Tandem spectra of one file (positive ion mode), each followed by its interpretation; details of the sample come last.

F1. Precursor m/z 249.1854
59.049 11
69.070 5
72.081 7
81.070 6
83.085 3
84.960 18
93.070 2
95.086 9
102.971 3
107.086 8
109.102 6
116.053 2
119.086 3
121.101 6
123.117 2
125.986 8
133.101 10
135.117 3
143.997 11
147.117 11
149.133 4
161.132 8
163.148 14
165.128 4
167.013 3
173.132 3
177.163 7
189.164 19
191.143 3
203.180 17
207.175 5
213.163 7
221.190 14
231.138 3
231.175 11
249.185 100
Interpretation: Composition C16H25O2+; not identified further. (p = 0.99). Retention 6.5 min.
Fragment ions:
  59.049: C3H7O+
  69.070: C5H9+
  81.070: C6H9+
  83.085: C6H11+
  93.070: C7H9+
  95.086: C7H11+
  107.086: C8H11+
  109.102: C8H13+
  119.086: C9H11+
  121.101: C9H13+
  123.117: C9H15+
  133.101: C10H13+
  135.117: C10H15+
  147.117: C11H15+
  149.133: C11H17+
  161.132: C12H17+
  163.148: C12H19+
  165.128: C11H17O+
  173.132: C13H17+
  177.163: C13H21+
  189.164: C14H21+
  191.143: C13H19O+
  203.180: C15H23+
  207.175: C14H23O+
  213.163: C16H21+
  221.190: C15H25O+
  231.175: C16H23O+
  249.185: C16H25O2+ precursor

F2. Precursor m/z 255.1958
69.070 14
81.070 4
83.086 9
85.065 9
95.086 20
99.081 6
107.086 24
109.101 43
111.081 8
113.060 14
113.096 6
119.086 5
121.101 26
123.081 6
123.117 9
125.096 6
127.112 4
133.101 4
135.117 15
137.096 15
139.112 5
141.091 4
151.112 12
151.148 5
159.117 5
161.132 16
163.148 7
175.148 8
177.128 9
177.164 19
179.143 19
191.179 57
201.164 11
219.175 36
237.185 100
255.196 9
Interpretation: Composition C15H27O3+; not identified further. (p = 1.00). Retention 6.6 min.
Fragment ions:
  69.070: C5H9+
  81.070: C6H9+
  83.086: C6H11+
  85.065: C5H9O+
  95.086: C7H11+
  99.081: C6H11O+
  107.086: C8H11+
  109.101: C8H13+
  111.081: C7H11O+
  113.060: C6H9O2+
  113.096: C7H13O+
  119.086: C9H11+
  121.101: C9H13+
  123.081: C8H11O+
  123.117: C9H15+
  125.096: C8H13O+
  127.112: C8H15O+
  133.101: C10H13+
  135.117: C10H15+
  137.096: C9H13O+
  139.112: C9H15O+
  141.091: C8H13O2+
  151.112: C10H15O+
  151.148: C11H19+
  159.117: C12H15+
  161.132: C12H17+
  163.148: C12H19+
  175.148: C13H19+
  177.128: C12H17O+
  177.164: C13H21+
  179.143: C12H19O+
  191.179: C14H23+
  201.164: C15H21+
  219.175: C15H23O+
  237.185: C15H25O2+
  255.196: C15H27O3+ precursor

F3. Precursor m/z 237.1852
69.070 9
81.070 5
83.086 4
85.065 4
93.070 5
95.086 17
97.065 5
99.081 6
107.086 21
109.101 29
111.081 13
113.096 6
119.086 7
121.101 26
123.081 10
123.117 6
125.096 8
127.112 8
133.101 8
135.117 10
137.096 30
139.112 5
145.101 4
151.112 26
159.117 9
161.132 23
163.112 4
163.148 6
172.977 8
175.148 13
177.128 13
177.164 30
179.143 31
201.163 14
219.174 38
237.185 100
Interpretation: Composition C15H25O2+; not identified further. Class: Prenol lipids. (p = 1.00). Retention 6.6 min.
Fragment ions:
  69.070: C5H9+
  81.070: C6H9+
  83.086: C6H11+
  85.065: C5H9O+
  93.070: C7H9+
  95.086: C7H11+
  97.065: C6H9O+
  99.081: C6H11O+
  107.086: C8H11+
  109.101: C8H13+
  111.081: C7H11O+
  113.096: C7H13O+
  119.086: C9H11+
  121.101: C9H13+
  123.081: C8H11O+
  123.117: C9H15+
  125.096: C8H13O+
  127.112: C8H15O+
  133.101: C10H13+
  135.117: C10H15+
  137.096: C9H13O+
  139.112: C9H15O+
  151.112: C10H15O+
  159.117: C12H15+
  161.132: C12H17+
  163.112: C11H15O+
  163.148: C12H19+
  175.148: C13H19+
  177.128: C12H17O+
  177.164: C13H21+
  179.143: C12H19O+
  201.163: C15H21+
  219.174: C15H23O+
  237.185: C15H25O2+ precursor

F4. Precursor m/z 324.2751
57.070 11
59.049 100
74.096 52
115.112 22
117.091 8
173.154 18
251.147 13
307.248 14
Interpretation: Composition C16H38NO5+; not identified further. Class: Organooxygen compounds. (p = 0.98). Retention 6.6 min.
Fragment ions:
  57.070: C4H9+
  59.049: C3H7O+
  115.112: C7H15O+
  117.091: C6H13O2+
  173.154: C10H21O2+
  307.248: C16H35O5+

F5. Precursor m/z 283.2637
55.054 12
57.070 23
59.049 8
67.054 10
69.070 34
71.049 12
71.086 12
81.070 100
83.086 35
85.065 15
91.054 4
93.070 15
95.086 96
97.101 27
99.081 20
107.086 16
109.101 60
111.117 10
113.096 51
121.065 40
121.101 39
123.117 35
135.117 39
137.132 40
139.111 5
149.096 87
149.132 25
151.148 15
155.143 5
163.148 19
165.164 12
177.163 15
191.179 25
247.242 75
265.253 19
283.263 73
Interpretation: Likely formula C18H34O2 ([M+H]+, ion C18H35O2+). (p = 0.91). Retention 6.6 min.
Fragment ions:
  55.054: C4H7+
  57.070: C4H9+
  59.049: C3H7O+
  67.054: C5H7+
  69.070: C5H9+
  71.049: C4H7O+
  71.086: C5H11+
  81.070: C6H9+
  83.086: C6H11+
  85.065: C5H9O+
  91.054: C7H7+
  93.070: C7H9+
  95.086: C7H11+
  97.101: C7H13+
  99.081: C6H11O+
  107.086: C8H11+
  109.101: C8H13+
  111.117: C8H15+
  113.096: C7H13O+
  121.101: C9H13+
  123.117: C9H15+
  135.117: C10H15+
  137.132: C10H17+
  139.111: C9H15O+
  149.132: C11H17+
  151.148: C11H19+
  155.143: C10H19O+
  165.164: C12H21+
  247.242: C18H31+
  265.253: C18H33O+
  283.263: C18H35O2+ precursor

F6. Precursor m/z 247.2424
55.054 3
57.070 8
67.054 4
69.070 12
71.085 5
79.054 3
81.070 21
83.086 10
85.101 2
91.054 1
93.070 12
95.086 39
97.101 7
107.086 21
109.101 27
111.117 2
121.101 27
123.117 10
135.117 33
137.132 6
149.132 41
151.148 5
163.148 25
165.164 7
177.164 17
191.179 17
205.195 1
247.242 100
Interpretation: Composition C18H31+; not identified further. (p = 1.00). Retention 6.7 min.
Fragment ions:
  55.054: C4H7+
  57.070: C4H9+
  67.054: C5H7+
  69.070: C5H9+
  71.085: C5H11+
  79.054: C6H7+
  81.070: C6H9+
  83.086: C6H11+
  85.101: C6H13+
  93.070: C7H9+
  95.086: C7H11+
  97.101: C7H13+
  107.086: C8H11+
  109.101: C8H13+
  111.117: C8H15+
  121.101: C9H13+
  123.117: C9H15+
  135.117: C10H15+
  137.132: C10H17+
  149.132: C11H17+
  151.148: C11H19+
  163.148: C12H19+
  165.164: C12H21+
  177.164: C13H21+
  191.179: C14H23+
  247.242: C18H31+ precursor

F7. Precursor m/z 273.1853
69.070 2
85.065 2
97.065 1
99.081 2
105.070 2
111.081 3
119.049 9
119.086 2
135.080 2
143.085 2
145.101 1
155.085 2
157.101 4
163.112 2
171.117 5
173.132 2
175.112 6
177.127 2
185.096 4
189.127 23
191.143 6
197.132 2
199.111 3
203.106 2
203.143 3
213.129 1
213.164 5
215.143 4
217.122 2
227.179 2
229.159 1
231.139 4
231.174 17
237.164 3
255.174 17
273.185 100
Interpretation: Composition C18H25O2+; not identified further. (p = 0.99). Retention 6.7 min.
Fragment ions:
  69.070: C5H9+
  85.065: C5H9O+
  97.065: C6H9O+
  99.081: C6H11O+
  105.070: C8H9+
  111.081: C7H11O+
  119.049: C8H7O+
  119.086: C9H11+
  135.080: C9H11O+
  143.085: C11H11+
  145.101: C11H13+
  155.085: C12H11+
  157.101: C12H13+
  163.112: C11H15O+
  171.117: C13H15+
  173.132: C13H17+
  175.112: C12H15O+
  177.127: C12H17O+
  185.096: C13H13O+
  189.127: C13H17O+
  191.143: C13H19O+
  197.132: C15H17+
  199.111: C14H15O+
  203.106: C13H15O2+
  203.143: C14H19O+
  213.129: C15H17O+
  213.164: C16H21+
  215.143: C15H19O+
  217.122: C14H17O2+
  227.179: C17H23+
  229.159: C16H21O+
  231.174: C16H23O+
  237.164: C18H21+
  255.174: C18H23O+
  273.185: C18H25O2+ precursor

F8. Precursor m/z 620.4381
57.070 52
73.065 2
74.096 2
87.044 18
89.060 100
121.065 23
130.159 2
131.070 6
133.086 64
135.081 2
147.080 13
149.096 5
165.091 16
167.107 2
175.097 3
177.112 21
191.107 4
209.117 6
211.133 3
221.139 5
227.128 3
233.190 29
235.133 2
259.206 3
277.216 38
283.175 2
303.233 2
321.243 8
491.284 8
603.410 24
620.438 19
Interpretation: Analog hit: Nonoxynol-9 | CCCCCCCCCc1ccc(OCCOCCOCCOCCOCCOCCOCCOCCOCCO)cc1 | [M+NH4]+ | delta -14.0157 | -CH2. Ion C32H62NO10+, neutral C32H58O10. Reads as one CH2 fewer (demethylated form or lower homolog). The scaffold is a hypothesis. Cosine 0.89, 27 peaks. Retention 6.7 min.
Fragment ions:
  57.070: C4H9+
  87.044: C4H7O2+
  89.060: C4H9O2+
  121.065: C8H9O+
  131.070: C6H11O3+
  133.086: C6H13O3+
  135.081: C9H11O+
  147.080: C10H11O+
  149.096: C10H13O+
  165.091: C10H13O2+
  175.097: C8H15O4+
  177.112: C8H17O4+
  191.107: C12H15O2+
  209.117: C12H17O3+
  211.133: C12H19O3+
  221.139: C10H21O5+
  233.190: C16H25O+
  259.206: C18H27O+
  277.216: C18H29O2+
  321.243: C20H33O3+
  491.284: C24H43O10+
  603.410: C32H59O10+
  620.438: C32H62NO10+ precursor

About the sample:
Study organism: Cyanobacteria
MS platform: Q Exactive
Study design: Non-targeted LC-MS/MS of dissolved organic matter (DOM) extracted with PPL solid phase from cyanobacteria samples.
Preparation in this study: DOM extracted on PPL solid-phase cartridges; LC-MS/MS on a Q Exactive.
Material: dissolved organic matter PPL extract
Extract: PPL solid phase extraction
Title: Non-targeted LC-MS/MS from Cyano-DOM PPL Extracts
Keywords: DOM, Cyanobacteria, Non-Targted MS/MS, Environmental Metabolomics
